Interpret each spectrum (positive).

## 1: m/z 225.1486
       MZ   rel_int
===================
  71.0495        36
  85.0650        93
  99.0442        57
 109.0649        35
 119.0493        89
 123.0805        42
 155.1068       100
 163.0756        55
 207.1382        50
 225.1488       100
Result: Ion formula C13H21O3+; adduct and structure open. It comes off at 162 s.
Fragment ions: 71.0495 C4H7O+; 85.0650 C5H9O+; 99.0442 C5H7O2+; 109.0649 C7H9O+; 119.0493 C8H7O+; 155.1068 C9H15O2+ loss of C4H6O; 163.0756 C10H11O2+ loss of C3H10O; 207.1382 C13H19O2+ loss of H2O; 225.1488 C13H21O3+ (precursor)

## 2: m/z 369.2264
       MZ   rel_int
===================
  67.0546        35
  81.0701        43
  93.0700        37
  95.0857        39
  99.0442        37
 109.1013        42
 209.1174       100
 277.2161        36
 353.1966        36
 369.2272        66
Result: Ion formula C20H33O6+; adduct and structure open. This ion alone may not settle the call. It comes off at 178 s.
Fragment ions: 67.0546 C5H7+; 81.0701 C6H9+; 93.0700 C7H9+; 95.0857 C7H11+; 99.0442 C5H7O2+; 109.1013 C8H13+; 209.1174 C12H17O3+; 277.2161 C18H29O2+ loss of C2H4O4; 353.1966 C19H29O6+ loss of CH4; 369.2272 C20H33O6+ (precursor)

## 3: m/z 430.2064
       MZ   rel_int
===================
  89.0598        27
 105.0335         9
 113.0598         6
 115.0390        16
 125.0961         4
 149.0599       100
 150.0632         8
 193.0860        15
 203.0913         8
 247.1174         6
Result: Ion C20H32NO9+, likely [M+NH4]+ of C20H28O9; structure open. Likely class: Benzene and substituted derivatives. It comes off at 181 s.
Possible structures for C20H28O9 [M+NH4]+ (probability): 0.13 O=C(CCCC(=O)OCCOCCOC(=O)c1ccccc1)OCCOCCO (in silico); 0.87 something else
Fragment ions: 89.0598 C4H9O2+; 105.0335 C7H5O+; 113.0598 C6H9O2+; 115.0390 C5H7O3+; 125.0961 C8H13O+; 149.0599 C9H9O2+; 193.0860 C11H13O3+; 203.0913 C9H15O5+; 247.1174 C11H19O6+

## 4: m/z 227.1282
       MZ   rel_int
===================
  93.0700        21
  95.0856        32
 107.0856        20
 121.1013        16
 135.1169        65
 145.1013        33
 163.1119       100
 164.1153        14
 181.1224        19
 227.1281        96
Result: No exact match. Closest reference: Dodecanedioic acid, O=C(O)CCCCCCCCCCC(=O)O ([M+H]+ 231.1591), shifted by -4.0313 (-H4). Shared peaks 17, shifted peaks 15. Ion C12H19O4+, neutral C12H18O4. Treat the relationship as a lead only. It comes off at 159 s.
Fragment ions: 93.0700 C7H9+; 95.0856 C7H11+; 107.0856 C8H11+; 121.1013 C9H13+; 135.1169 C10H15+ loss of C2H4O4; 145.1013 C11H13+ loss of CH6O4; 163.1119 C11H15O+ loss of CH2O2 + H2O; 181.1224 C11H17O2+ loss of CH2O2; 227.1281 C12H19O4+ (precursor)

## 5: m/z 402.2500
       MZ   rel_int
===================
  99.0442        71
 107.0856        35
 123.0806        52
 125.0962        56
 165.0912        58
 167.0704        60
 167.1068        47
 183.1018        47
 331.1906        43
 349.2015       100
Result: Ion C20H36NO7+, likely [M+NH4]+ of C20H32O7; structure open. It comes off at 162 s.
Fragment ions: 99.0442 C5H7O2+; 107.0856 C8H11+; 125.0962 C8H13O+; 165.0912 C10H13O2+; 167.0704 C9H11O3+; 167.1068 C10H15O2+; 183.1018 C10H15O3+; 331.1906 C20H27O4+ loss of H9NO3; 349.2015 C20H29O5+ loss of 2 H2O + NH3

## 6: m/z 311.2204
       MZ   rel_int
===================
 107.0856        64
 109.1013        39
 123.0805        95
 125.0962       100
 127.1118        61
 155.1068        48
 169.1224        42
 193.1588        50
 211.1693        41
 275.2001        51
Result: Ion formula C18H31O4+; adduct and structure open. It comes off at 167 s.
Fragment ions: 107.0856 C8H11+; 109.1013 C8H13+; 125.0962 C8H13O+; 127.1118 C8H15O+; 155.1068 C9H15O2+; 169.1224 C10H17O2+; 193.1588 C13H21O+; 211.1693 C13H23O2+; 275.2001 C18H27O2+ loss of 2 H2O

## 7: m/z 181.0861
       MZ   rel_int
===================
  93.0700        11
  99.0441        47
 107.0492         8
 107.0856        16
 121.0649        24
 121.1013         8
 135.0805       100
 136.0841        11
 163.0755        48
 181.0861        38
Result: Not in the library, but it fragments like Phloroglucinol (Oc1cc(O)cc(O)c1) offset by +54.0470 = +C4H6. 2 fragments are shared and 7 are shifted. Likely C10H12O3, observed as [M+H]+. Treat the relationship as a lead only. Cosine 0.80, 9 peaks. It comes off at 167 s.
Fragment ions: 99.0441 C5H7O2+ loss of C5H6O; 107.0856 C8H11+ loss of C2H2O3; 121.0649 C8H9O+ loss of C2H4O2; 135.0805 C9H11O+ loss of CH2O2; 163.0755 C10H11O2+ loss of H2O; 181.0861 C10H13O3+ (precursor)

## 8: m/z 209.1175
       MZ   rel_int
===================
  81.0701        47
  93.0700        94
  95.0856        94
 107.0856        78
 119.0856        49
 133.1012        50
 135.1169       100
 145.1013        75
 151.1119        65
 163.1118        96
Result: Ion formula C12H17O3+; adduct and structure open. It comes off at 160 s.
Fragment ions: 81.0701 C6H9+; 93.0700 C7H9+; 95.0856 C7H11+; 107.0856 C8H11+; 119.0856 C9H11+ loss of C3H6O3; 133.1012 C10H13+ loss of C2H4O3; 135.1169 C10H15+ loss of C2H2O3; 145.1013 C11H13+ loss of CH2O2 + H2O; 151.1119 C10H15O+ loss of C2H2O2; 163.1118 C11H15O+ loss of CH2O2

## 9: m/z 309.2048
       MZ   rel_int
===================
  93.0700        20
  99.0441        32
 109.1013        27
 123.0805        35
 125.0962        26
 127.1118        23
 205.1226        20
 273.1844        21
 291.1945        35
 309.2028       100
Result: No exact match. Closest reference: FA 18:3;O2 ([M+H-H2O]+ 293.2111), shifted by +15.9949 (+O). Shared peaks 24, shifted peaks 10. That gives C18H29O4+. Treat the relationship as a lead only. It comes off at 179 s.
Fragment ions: 93.0700 C7H9+; 99.0441 C5H7O2+; 109.1013 C8H13+; 125.0962 C8H13O+; 205.1226 C13H17O2+; 291.1945 C18H27O3+ loss of H2O; 309.2028 C18H29O4+ (precursor)

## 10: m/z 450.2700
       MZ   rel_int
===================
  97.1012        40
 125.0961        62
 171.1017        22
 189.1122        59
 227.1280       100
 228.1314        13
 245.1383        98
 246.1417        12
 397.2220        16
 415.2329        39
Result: Tentative composition C21H40NO9+. It comes off at 181 s.
Fragment ions: 97.1012 C7H13+; 125.0961 C8H13O+; 171.1017 C9H15O3+; 189.1122 C9H17O4+; 227.1280 C12H19O4+; 245.1383 C12H21O5+; 397.2220 C21H33O7+ loss of 2 H2O + NH3; 415.2329 C21H35O8+ loss of H2O + NH3

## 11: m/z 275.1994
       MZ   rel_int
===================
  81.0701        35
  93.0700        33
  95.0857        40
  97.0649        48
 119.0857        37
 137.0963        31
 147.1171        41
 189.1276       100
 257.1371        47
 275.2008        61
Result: Ion formula C18H27O2+; adduct and structure open. It comes off at 163 s.
Possible structures for C18H26O2 [M+H]+ (probability): 0.09 CC(=O)C=CC=C(C)C=CC12OC1(C)CCCC2(C)C; 0.03 CC(=O)C=CC=C(C)C=CC1=C(C)C(O)CCC1(C)C; 0.88 something else
Fragment ions: 81.0701 C6H9+; 93.0700 C7H9+; 95.0857 C7H11+; 97.0649 C6H9O+; 119.0857 C9H11+; 137.0963 C9H13O+; 147.1171 C11H15+; 189.1276 C13H17O+ loss of C5H10O; 275.2008 C18H27O2+ (precursor)

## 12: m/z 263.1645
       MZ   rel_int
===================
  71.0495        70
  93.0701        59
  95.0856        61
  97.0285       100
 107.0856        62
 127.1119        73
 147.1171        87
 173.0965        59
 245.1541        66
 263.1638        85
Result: Ion formula C16H23O3+; adduct and structure open. It comes off at 163 s.
Fragment ions: 71.0495 C4H7O+; 93.0701 C7H9+; 95.0856 C7H11+; 97.0285 C5H5O2+; 107.0856 C8H11+; 127.1119 C8H15O+; 147.1171 C11H15+; 173.0965 C12H13O+ loss of C4H10O2; 245.1541 C16H21O2+ loss of H2O; 263.1638 C16H23O3+ (precursor)

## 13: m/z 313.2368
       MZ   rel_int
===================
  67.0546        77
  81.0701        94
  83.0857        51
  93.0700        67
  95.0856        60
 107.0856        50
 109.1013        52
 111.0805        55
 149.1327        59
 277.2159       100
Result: Ion C18H33O4+, likely [M+H]+ of C18H32O4; structure open. It comes off at 175 s.
Fragment ions: 67.0546 C5H7+; 81.0701 C6H9+; 83.0857 C6H11+; 93.0700 C7H9+; 95.0856 C7H11+; 107.0856 C8H11+; 109.1013 C8H13+; 111.0805 C7H11O+; 149.1327 C11H17+; 277.2159 C18H29O2+ loss of 2 H2O

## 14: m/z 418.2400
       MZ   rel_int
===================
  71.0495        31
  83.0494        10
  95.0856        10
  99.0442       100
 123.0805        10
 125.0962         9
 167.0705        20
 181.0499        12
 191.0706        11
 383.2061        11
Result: Ion C20H36NO8+, likely [M+NH4]+ of C20H32O8; structure open. It comes off at 168 s.
Fragment ions: 71.0495 C4H7O+; 83.0494 C5H7O+; 95.0856 C7H11+; 99.0442 C5H7O2+; 125.0962 C8H13O+; 167.0705 C9H11O3+; 181.0499 C9H9O4+; 191.0706 C11H11O3+; 383.2061 C20H31O7+ loss of H2O + NH3

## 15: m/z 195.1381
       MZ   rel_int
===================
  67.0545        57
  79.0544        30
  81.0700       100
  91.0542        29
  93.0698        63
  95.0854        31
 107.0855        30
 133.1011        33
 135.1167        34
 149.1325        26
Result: Ion formula C12H19O2+; adduct and structure open. It comes off at 175 s.
Fragment ions: 67.0545 C5H7+; 79.0544 C6H7+; 81.0700 C6H9+; 91.0542 C7H7+; 93.0698 C7H9+; 95.0854 C7H11+; 107.0855 C8H11+ loss of C4H8O2; 133.1011 C10H13+ loss of C2H6O2; 135.1167 C10H15+ loss of C2H4O2; 149.1325 C11H17+ loss of CH2O2

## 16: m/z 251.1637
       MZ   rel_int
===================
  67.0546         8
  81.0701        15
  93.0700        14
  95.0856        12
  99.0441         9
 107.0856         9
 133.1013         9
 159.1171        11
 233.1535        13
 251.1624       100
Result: Ion formula C15H23O3+; adduct and structure open. It comes off at 167 s.
Fragment ions: 67.0546 C5H7+; 81.0701 C6H9+; 93.0700 C7H9+; 95.0856 C7H11+; 99.0441 C5H7O2+; 107.0856 C8H11+; 133.1013 C10H13+; 159.1171 C12H15+ loss of C3H8O3; 233.1535 C15H21O2+ loss of H2O; 251.1624 C15H23O3+ (precursor)

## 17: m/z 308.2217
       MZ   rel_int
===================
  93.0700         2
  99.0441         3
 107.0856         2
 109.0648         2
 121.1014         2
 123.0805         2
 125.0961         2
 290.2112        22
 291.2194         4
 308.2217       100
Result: Ion formula C18H30NO3+; adduct and structure open. It comes off at 159 s.
Fragment ions: 93.0700 C7H9+; 99.0441 C5H7O2+; 107.0856 C8H11+; 109.0648 C7H9O+; 121.1014 C9H13+; 125.0961 C8H13O+; 290.2112 C18H28NO2+ loss of H2O; 291.2194 C18H29NO2+•; 308.2217 C18H30NO3+ (precursor)

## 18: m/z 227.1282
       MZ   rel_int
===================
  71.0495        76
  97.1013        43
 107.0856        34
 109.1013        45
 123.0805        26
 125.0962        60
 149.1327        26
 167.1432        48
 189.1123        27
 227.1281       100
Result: Ion formula C12H19O4+; adduct and structure open. Possibly formed in the source. It comes off at 182 s.
Fragment ions: 71.0495 C4H7O+; 97.1013 C7H13+; 107.0856 C8H11+; 109.1013 C8H13+; 125.0962 C8H13O+; 149.1327 C11H17+ loss of CH2O4; 189.1123 C9H17O4+ loss of C3H2; 227.1281 C12H19O4+ (precursor)

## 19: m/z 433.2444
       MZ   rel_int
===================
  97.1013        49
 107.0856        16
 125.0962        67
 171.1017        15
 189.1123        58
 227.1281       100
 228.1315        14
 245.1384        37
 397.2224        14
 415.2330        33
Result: Tentative composition C21H37O9+. It comes off at 183 s.
Fragment ions: 97.1013 C7H13+; 107.0856 C8H11+; 125.0962 C8H13O+; 171.1017 C9H15O3+; 189.1123 C9H17O4+; 227.1281 C12H19O4+; 245.1384 C12H21O5+; 397.2224 C21H33O7+ loss of 2 H2O; 415.2330 C21H35O8+ loss of H2O

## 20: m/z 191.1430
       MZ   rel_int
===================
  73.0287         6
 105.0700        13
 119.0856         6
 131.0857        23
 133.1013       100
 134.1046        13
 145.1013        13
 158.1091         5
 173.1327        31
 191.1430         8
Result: Ion formula C13H19O+; adduct and structure open. It comes off at 163 s.
Fragment ions: 105.0700 C8H9+ loss of C5H10O; 119.0856 C9H11+ loss of C4H8O; 131.0857 C10H11+ loss of C3H8O; 133.1013 C10H13+ loss of C3H6O; 145.1013 C11H13+ loss of C2H6O; 173.1327 C13H17+ loss of H2O; 191.1430 C13H19O+ (precursor)

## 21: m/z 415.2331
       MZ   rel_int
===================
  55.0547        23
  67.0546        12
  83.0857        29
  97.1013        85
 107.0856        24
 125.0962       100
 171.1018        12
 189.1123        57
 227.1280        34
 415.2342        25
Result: Ion formula C21H35O8+; adduct and structure open. It comes off at 181 s.
Fragment ions: 55.0547 C4H7+; 67.0546 C5H7+; 83.0857 C6H11+; 97.1013 C7H13+; 107.0856 C8H11+; 125.0962 C8H13O+; 171.1018 C9H15O3+; 189.1123 C9H17O4+; 227.1280 C12H19O4+; 415.2342 C21H35O8+ (precursor)

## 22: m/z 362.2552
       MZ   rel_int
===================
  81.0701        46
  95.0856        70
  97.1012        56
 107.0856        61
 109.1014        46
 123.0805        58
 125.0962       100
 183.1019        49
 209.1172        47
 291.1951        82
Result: Ion C18H36NO6+, likely [M+NH4]+ of C18H32O6; structure open. It comes off at 183 s.
Fragment ions: 81.0701 C6H9+; 95.0856 C7H11+; 97.1012 C7H13+; 107.0856 C8H11+; 109.1014 C8H13+; 125.0962 C8H13O+; 183.1019 C10H15O3+; 291.1951 C18H27O3+ loss of H9NO3

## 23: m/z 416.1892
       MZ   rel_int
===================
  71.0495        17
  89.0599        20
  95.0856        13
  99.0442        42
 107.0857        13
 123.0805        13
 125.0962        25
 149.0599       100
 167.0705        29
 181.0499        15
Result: Ion C19H30NO9+, likely [M+NH4]+ of C19H26O9; structure open. Likely class: Benzene and substituted derivatives. It comes off at 171 s.
Possible structures for C19H26O9 [M+NH4]+ (probability): 0.11 O=C(CCC(=O)OCCOCCOC(=O)c1ccccc1)OCCOCCO (in silico); 0.89 something else
Fragment ions: 71.0495 C4H7O+; 89.0599 C4H9O2+; 95.0856 C7H11+; 99.0442 C5H7O2+; 107.0857 C8H11+; 125.0962 C8H13O+; 149.0599 C9H9O2+; 167.0705 C9H11O3+; 181.0499 C9H9O4+

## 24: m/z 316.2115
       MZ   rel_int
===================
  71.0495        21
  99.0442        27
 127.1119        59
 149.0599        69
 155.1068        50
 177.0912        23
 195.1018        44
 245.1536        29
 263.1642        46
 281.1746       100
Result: Ion C16H30NO5+, likely [M+NH4]+ of C16H26O5; structure open. It comes off at 164 s.
Fragment ions: 71.0495 C4H7O+; 99.0442 C5H7O2+; 127.1119 C8H15O+; 149.0599 C9H9O2+; 155.1068 C9H15O2+; 245.1536 C16H21O2+ loss of H9NO3; 263.1642 C16H23O3+ loss of 2 H2O + NH3; 281.1746 C16H25O4+ loss of H2O + NH3

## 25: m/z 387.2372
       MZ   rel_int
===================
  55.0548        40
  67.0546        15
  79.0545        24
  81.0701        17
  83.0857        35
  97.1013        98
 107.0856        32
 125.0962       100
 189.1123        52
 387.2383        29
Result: Ion formula C20H35O7+; adduct and structure open. It comes off at 175 s.
Fragment ions: 55.0548 C4H7+; 67.0546 C5H7+; 79.0545 C6H7+; 81.0701 C6H9+; 83.0857 C6H11+; 97.1013 C7H13+; 107.0856 C8H11+; 125.0962 C8H13O+; 189.1123 C9H17O4+; 387.2383 C20H35O7+ (precursor)

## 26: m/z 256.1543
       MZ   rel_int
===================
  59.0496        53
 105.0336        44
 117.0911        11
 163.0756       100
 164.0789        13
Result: Ion C13H22NO4+, likely [M+NH4]+ of C13H18O4; structure open. Likely class: Benzene and substituted derivatives. It comes off at 177 s.
Possible structures for C13H18O4 [M+NH4]+ (probability): 0.13 1-(2-hydroxypropoxy)propan-2-yl benzoate, CC(O)COCC(C)OC(=O)c1ccccc1; 0.10 1-(1-hydroxypropan-2-yloxy)propan-2-yl benzoate, CC(CO)OCC(C)OC(=O)c1ccccc1; 0.04 2-(2-hydroxypropoxy)propyl benzoate, CC(O)COC(C)COC(=O)c1ccccc1; 0.03 2-(1-hydroxypropan-2-yloxy)propyl benzoate, CC(CO)OC(C)COC(=O)c1ccccc1; 0.70 something else
Fragment ions: 59.0496 C3H7O+; 105.0336 C7H5O+; 117.0911 C6H13O2+; 163.0756 C10H11O2+ loss of C3H11NO2

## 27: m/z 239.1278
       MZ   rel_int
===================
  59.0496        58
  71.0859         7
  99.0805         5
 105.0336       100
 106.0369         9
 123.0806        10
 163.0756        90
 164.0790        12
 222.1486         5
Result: Ion C13H19O4+, likely [M+H]+ of C13H18O4; structure open. Likely class: Benzene and substituted derivatives. It comes off at 182 s.
Possible structures for C13H18O4 [M+H]+ (probability): 0.10 1-(2-hydroxypropoxy)propan-2-yl benzoate, CC(O)COCC(C)OC(=O)c1ccccc1; 0.90 something else
Fragment ions: 59.0496 C3H7O+; 71.0859 C5H11+; 99.0805 C6H11O+; 105.0336 C7H5O+; 163.0756 C10H11O2+ loss of C3H8O2

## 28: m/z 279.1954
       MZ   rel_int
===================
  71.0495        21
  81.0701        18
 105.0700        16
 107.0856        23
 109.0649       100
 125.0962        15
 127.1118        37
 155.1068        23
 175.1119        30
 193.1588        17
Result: Ion formula C17H27O3+; adduct and structure open. It comes off at 160 s.
Fragment ions: 71.0495 C4H7O+; 81.0701 C6H9+; 105.0700 C8H9+; 107.0856 C8H11+; 109.0649 C7H9O+; 125.0962 C8H13O+; 127.1118 C8H15O+; 155.1068 C9H15O2+; 175.1119 C12H15O+; 193.1588 C13H21O+ loss of C4H6O2

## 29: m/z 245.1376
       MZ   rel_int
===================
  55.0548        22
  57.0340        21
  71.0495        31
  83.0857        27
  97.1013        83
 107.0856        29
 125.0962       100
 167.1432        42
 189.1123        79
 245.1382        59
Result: Ion formula C12H21O5+; adduct and structure open. It comes off at 180 s.
Fragment ions: 55.0548 C4H7+; 57.0340 C3H5O+; 71.0495 C4H7O+; 83.0857 C6H11+; 97.1013 C7H13+; 107.0856 C8H11+; 125.0962 C8H13O+; 167.1432 C11H19O+ loss of CH2O4; 189.1123 C9H17O4+ loss of C3H4O; 245.1382 C12H21O5+ (precursor)

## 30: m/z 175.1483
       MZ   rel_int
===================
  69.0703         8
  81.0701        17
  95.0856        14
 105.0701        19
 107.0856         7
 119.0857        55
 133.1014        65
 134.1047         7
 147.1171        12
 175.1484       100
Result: Ion formula C13H19+; adduct and structure open. It comes off at 169 s.
Fragment ions: 69.0703 C5H9+; 81.0701 C6H9+ loss of C7H10; 95.0856 C7H11+ loss of C6H8; 105.0701 C8H9+ loss of C5H10; 107.0856 C8H11+ loss of C5H8; 119.0857 C9H11+ loss of C4H8; 133.1014 C10H13+ loss of C3H6; 147.1171 C11H15+ loss of C2H4; 175.1484 C13H19+ (precursor)

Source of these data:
Organism: Homo sapiens
MS platform: Q Exactive
Material: arm skin swab
Method: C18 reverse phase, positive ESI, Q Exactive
Time: day 7
Extract: ethanol-water (9:1)
Repository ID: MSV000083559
